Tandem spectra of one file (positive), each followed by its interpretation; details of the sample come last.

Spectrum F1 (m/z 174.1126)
Very strong [above 60% of base peak]: 100.076 [C5H10NO+]. Strong [25-60%]: 174.113 [precursor]. Medium [5-25%]: 118.123 [C6H16NO+]. Weak [below 5%]: 100.112; 113.964.
Call: Ion formula C8H16NO3+; adduct and structure open. (p = 0.98). Observed at 0.7 min.

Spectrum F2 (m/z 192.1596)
Very strong [above 60% of base peak]: 174.149 [C9H20NO2+]; 192.160 [precursor]. Strong [25-60%]: 98.097 [C6H12N+]. Medium [5-25%]: 116.107 [C6H14NO+]; 156.138 [C9H18NO+]. Weak [below 5%]: 81.070 [C6H9+]; 96.081 [C6H10N+]; 114.091 [C6H12NO+]; 138.128 [C9H16N+].
Call: Level 2: Triisopropanolamine | C9H21NO3 | [M+H]+ | CC(O)CN(CC(C)O)CC(C)O Regioisomers cannot be ruled out by MS2. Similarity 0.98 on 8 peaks. Observed at 0.9 min.

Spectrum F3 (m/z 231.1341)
Very strong [above 60% of base peak]: 90.055 [C3H8NO2+]; 142.086 [C7H12NO2+]; 231.134 [precursor]. Strong [25-60%]: 114.055 [C5H8NO2+]. Medium [5-25%]: 88.076 [C4H10NO+]; 172.097 [C8H14NO3+]. Weak [below 5%]: 100.076; 171.063.
Call: Ion formula C10H19N2O4+; adduct and structure open. Class: Carboxylic acids and derivatives. (p = 0.98). Observed at 0.9 min.

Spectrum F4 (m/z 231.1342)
Very strong [above 60% of base peak]: 90.055 [C3H8NO2+]; 142.086 [C7H12NO2+]; 231.134 [precursor]. Strong [25-60%]: 114.055 [C5H8NO2+]. Medium [5-25%]: 88.076 [C4H10NO+]; 172.097 [C8H14NO3+]. Weak [below 5%]: 100.076.
Call: Ion formula C10H19N2O4+; adduct and structure open. Class: Carboxylic acids and derivatives. (p = 0.98). Observed at 1.0 min.

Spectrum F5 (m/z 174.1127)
Very strong [above 60% of base peak]: 88.076 [C4H10NO+]; 142.086 [C7H12NO2+]. Strong [25-60%]: 174.113 [precursor]. Medium [5-25%]: 114.055 [C5H8NO2+].
Call: Ion C8H16NO3+, likely [M+H]+ of C8H15NO3; structure open. (p = 0.98). Observed at 1.9 min.
Possible structures for C8H15NO3 [M+H]+ (probability): 3-methoxy-1-morpholin-4-ylpropan-1-one, COCCC(=O)N1CCOCC1, p=0.45; none of these, p=0.55

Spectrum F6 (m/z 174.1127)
Very strong [above 60% of base peak]: 88.076 [C4H10NO+]; 142.086 [C7H12NO2+]. Strong [25-60%]: 174.113 [precursor]. Medium [5-25%]: 114.055 [C5H8NO2+].
Call: Ion C8H16NO3+, likely [M+H]+ of C8H15NO3; structure open. (p = 0.98). Observed at 2.0 min.
Possible structures for C8H15NO3 [M+H]+ (probability): 3-methoxy-1-morpholin-4-ylpropan-1-one, COCCC(=O)N1CCOCC1, p=0.45; none of these, p=0.55

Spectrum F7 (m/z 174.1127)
Very strong [above 60% of base peak]: 88.076 [C4H10NO+]; 142.086 [C7H12NO2+]. Strong [25-60%]: 174.113 [precursor]. Medium [5-25%]: 114.055 [C5H8NO2+].
Call: Ion C8H16NO3+, likely [M+H]+ of C8H15NO3; structure open. (p = 0.98). Observed at 2.1 min.
Possible structures for C8H15NO3 [M+H]+ (probability): 3-methoxy-1-morpholin-4-ylpropan-1-one, COCCC(=O)N1CCOCC1, p=0.45; none of these, p=0.55

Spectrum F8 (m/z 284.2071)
Very strong [above 60% of base peak]: 89.060 [C4H9O2+]; 239.149 [C10H23O6+]. Strong [25-60%]: 133.086 [C6H13O3+]. Medium [5-25%]: 87.044 [C4H7O2+]; 103.039 [C4H7O3+]; 177.112. Weak [below 5%]: 151.096 [C6H15O4+]; 174.050; 227.915; 249.149.
Call: Ion C12H30NO6+, likely [M+NH4]+ of C12H26O6; structure open. (p = 0.92). Observed at 2.2 min.
Possible structures for C12H26O6 [M+NH4]+ (probability): 3,6,9,12,15-Pentaoxaheptadecan-1-ol, CCOCCOCCOCCOCCOCCO, p=0.53; none of these, p=0.47

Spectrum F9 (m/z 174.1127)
Very strong [above 60% of base peak]: 88.076 [C4H10NO+]; 142.086 [C7H12NO2+]. Strong [25-60%]: 174.113 [precursor]. Medium [5-25%]: 114.055 [C5H8NO2+].
Call: Ion C8H16NO3+, likely [M+H]+ of C8H15NO3; structure open. (p = 0.98). Observed at 2.2 min.
Possible structures for C8H15NO3 [M+H]+ (probability): 3-methoxy-1-morpholin-4-ylpropan-1-one, COCCC(=O)N1CCOCC1, p=0.45; none of these, p=0.55

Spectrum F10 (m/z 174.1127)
Very strong [above 60% of base peak]: 88.076 [C4H10NO+]; 142.086 [C7H12NO2+]. Strong [25-60%]: 174.113 [precursor]. Medium [5-25%]: 114.055 [C5H8NO2+].
Call: Ion C8H16NO3+, likely [M+H]+ of C8H15NO3; structure open. (p = 0.98). Observed at 2.3 min.
Possible structures for C8H15NO3 [M+H]+ (probability): 3-methoxy-1-morpholin-4-ylpropan-1-one, COCCC(=O)N1CCOCC1, p=0.45; none of these, p=0.55

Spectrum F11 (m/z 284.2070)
Very strong [above 60% of base peak]: 239.149 [C10H23O6+]. Strong [25-60%]: 89.060 [C4H9O2+]; 133.086 [C6H13O3+]. Medium [5-25%]: 177.113. Weak [below 5%]: 103.039; 151.097 [C6H15O4+]; 195.123.
Call: Ion C12H30NO6+, likely [M+NH4]+ of C12H26O6; structure open. Class: Organooxygen compounds. (p = 0.92). Observed at 2.4 min.
Possible structures for C12H26O6 [M+NH4]+ (probability): 3,6,9,12,15-Pentaoxaheptadecan-1-ol, CCOCCOCCOCCOCCOCCO, p=0.54; none of these, p=0.46

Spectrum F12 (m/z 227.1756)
Very strong [above 60% of base peak]: 100.112 [C6H14N+]. Strong [25-60%]: 209.165 [C12H21N2O+]; 227.176 [precursor]. Medium [5-25%]: 90.977; 151.073. Weak [below 5%]: 83.086.
Call: Ion formula C12H23N2O2+; adduct and structure open. (p = 1.00). Observed at 2.8 min.

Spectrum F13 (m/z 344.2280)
Very strong [above 60% of base peak]: 89.060 [C4H9O2+ (piece *CCOCCO)]; 133.086 [C6H13O3+ (piece *CCOCCOCCO)]. Strong [25-60%]: 327.202 [C14H31O8+]. Medium [5-25%]: 177.112 [C8H17O4+ (piece *CCOCCOCCOCCO)]. Weak [below 5%]: 87.044; 221.138; 239.149; 283.175.
Call: [M+NH4]+ of C14H30O8: heptaethylene glycol, OCCOCCOCCOCCOCCOCCOCCO. Class: Organooxygen compounds. (p = 0.96). Observed at 2.8 min.
Possible structures for C14H30O8 [M+NH4]+ (probability): heptaethylene glycol, OCCOCCOCCOCCOCCOCCOCCO, p=0.96; none of these, p=0.04

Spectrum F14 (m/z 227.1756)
Very strong [above 60% of base peak]: 100.112 [C6H14N+]. Strong [25-60%]: 209.165 [C12H21N2O+]; 227.176 [precursor]. Medium [5-25%]: 90.977. Weak [below 5%]: 83.086 [C6H11+].
Call: Ion formula C12H23N2O2+; adduct and structure open. (p = 1.00). Observed at 2.8 min.

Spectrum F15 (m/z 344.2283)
Very strong [above 60% of base peak]: 89.060 [C4H9O2+ (piece *CCOCCO)]; 133.086 [C6H13O3+ (piece *CCOCCOCCO)]. Strong [25-60%]: 327.202 [C14H31O8+]. Medium [5-25%]: 177.112 [C8H17O4+ (piece *CCOCCOCCOCCO)]. Weak [below 5%]: 87.044; 221.138; 239.149; 283.175.
Call: [M+NH4]+ of C14H30O8: heptaethylene glycol, OCCOCCOCCOCCOCCOCCOCCO. Class: Organooxygen compounds. (p = 0.96). Observed at 2.9 min.
Possible structures for C14H30O8 [M+NH4]+ (probability): heptaethylene glycol, OCCOCCOCCOCCOCCOCCOCCO, p=0.96; none of these, p=0.04

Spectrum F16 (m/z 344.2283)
Very strong [above 60% of base peak]: 89.060 [C4H9O2+ (piece *CCOCCO)]; 133.086 [C6H13O3+ (piece *CCOCCOCCO)]. Strong [25-60%]: 327.202 [C14H31O8+]. Medium [5-25%]: 177.112 [C8H17O4+ (piece *CCOCCOCCOCCO)]. Weak [below 5%]: 87.044; 221.139; 239.149; 283.176.
Call: [M+NH4]+ of C14H30O8: heptaethylene glycol, OCCOCCOCCOCCOCCOCCOCCO. Class: Organooxygen compounds. (p = 0.96). Observed at 3.0 min.
Possible structures for C14H30O8 [M+NH4]+ (probability): heptaethylene glycol, OCCOCCOCCOCCOCCOCCOCCO, p=0.96; none of these, p=0.04

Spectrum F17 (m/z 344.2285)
Very strong [above 60% of base peak]: 89.060 [C4H9O2+ (piece *CCOCCO)]; 133.086 [C6H13O3+ (piece *CCOCCOCCO)]. Strong [25-60%]: 327.202 [C14H31O8+]. Medium [5-25%]: 177.112 [C8H17O4+ (piece *CCOCCOCCOCCO)]. Weak [below 5%]: 87.044; 221.139; 239.149; 283.175.
Call: [M+NH4]+ of C14H30O8: heptaethylene glycol, OCCOCCOCCOCCOCCOCCOCCO. (p = 0.96). Observed at 3.1 min.
Possible structures for C14H30O8 [M+NH4]+ (probability): heptaethylene glycol, OCCOCCOCCOCCOCCOCCOCCO, p=0.96; none of these, p=0.04

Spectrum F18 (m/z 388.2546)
Very strong [above 60% of base peak]: 89.060 [C4H9O2+ (piece *CCOCCO)]; 133.086 [C6H13O3+ (piece *CCOCCOCCO)]. Strong [25-60%]: 371.228 [C16H35O9+]. Medium [5-25%]: 177.112 [C8H17O4+ (piece *CCOCCOCCOCCO)]. Weak [below 5%]: 87.044; 221.139; 283.175; 316.178; 316.218; 316.254; 316.285; 327.201.
Call: [M+NH4]+ of C16H34O9: Octaethylene glycol, OCCOCCOCCOCCOCCOCCOCCOCCO. Class: Organooxygen compounds. (p = 0.91). Observed at 3.1 min.
Possible structures for C16H34O9 [M+NH4]+ (probability): Octaethylene glycol, OCCOCCOCCOCCOCCOCCOCCOCCO, p=0.91; none of these, p=0.09

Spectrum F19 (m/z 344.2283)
Very strong [above 60% of base peak]: 89.060 [C4H9O2+ (piece *CCOCCO)]; 133.086 [C6H13O3+ (piece *CCOCCOCCO)]. Strong [25-60%]: 327.202 [C14H31O8+]. Medium [5-25%]: 177.112 [C8H17O4+ (piece *CCOCCOCCOCCO)]. Weak [below 5%]: 87.044; 221.139; 239.149; 283.176.
Call: [M+NH4]+ of C14H30O8: heptaethylene glycol, OCCOCCOCCOCCOCCOCCOCCO. Class: Organooxygen compounds. (p = 0.96). Observed at 3.2 min.
Possible structures for C14H30O8 [M+NH4]+ (probability): heptaethylene glycol, OCCOCCOCCOCCOCCOCCOCCO, p=0.96; none of these, p=0.04

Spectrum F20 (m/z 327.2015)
Very strong [above 60% of base peak]: 89.060 [C4H9O2+]. Strong [25-60%]: 133.086 [C6H13O3+]. Medium [5-25%]: 177.112 [C8H17O4+]; 327.202 [precursor]. Weak [below 5%]: 87.044; 98.984; 283.175.
Call: Ion formula C14H31O8+; adduct and structure open. Class: Organooxygen compounds. (p = 1.00). Observed at 3.2 min.

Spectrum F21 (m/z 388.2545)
Very strong [above 60% of base peak]: 89.060 [C4H9O2+ (piece *CCOCCO)]; 133.086 [C6H13O3+ (piece *CCOCCOCCO)]. Strong [25-60%]: 371.228 [C16H35O9+]. Medium [5-25%]: 177.112 [C8H17O4+ (piece *CCOCCOCCOCCO)]. Weak [below 5%]: 87.044 [C4H7O2+]; 221.138; 283.175; 327.202.
Call: [M+NH4]+ of C16H34O9: Octaethylene glycol, OCCOCCOCCOCCOCCOCCOCCOCCO. Class: Organooxygen compounds. (p = 0.91). Observed at 3.2 min.
Possible structures for C16H34O9 [M+NH4]+ (probability): Octaethylene glycol, OCCOCCOCCOCCOCCOCCOCCOCCO, p=0.91; none of these, p=0.09

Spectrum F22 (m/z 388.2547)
Very strong [above 60% of base peak]: 89.060 [C4H9O2+ (piece *CCOCCO)]; 133.086 [C6H13O3+ (piece *CCOCCOCCO)]. Strong [25-60%]: 371.228 [C16H35O9+]. Medium [5-25%]: 177.112 [C8H17O4+ (piece *CCOCCOCCOCCO)]. Weak [below 5%]: 87.044; 221.138; 283.175; 327.201.
Call: [M+NH4]+ of C16H34O9: Octaethylene glycol, OCCOCCOCCOCCOCCOCCOCCOCCO. Class: Organooxygen compounds. (p = 0.91). Observed at 3.3 min.
Possible structures for C16H34O9 [M+NH4]+ (probability): Octaethylene glycol, OCCOCCOCCOCCOCCOCCOCCOCCO, p=0.91; none of these, p=0.09

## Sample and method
Source: Pseudo-nitzschia cuspidata
Acquired on: Q Exactive
Study design: Cultures of the diatom Pseudo-nitzschia cuspidata treated with jasmonic acid were analysed by LC-MS on a Q Exactive, alongside domoic acid and related standards, blanks and QC runs.
Treatment: jasmonic acid
Method: Q Exactive
Project: 220420 PcuspJA EnvMetabOrbi
Keywords: Ocean
Accession: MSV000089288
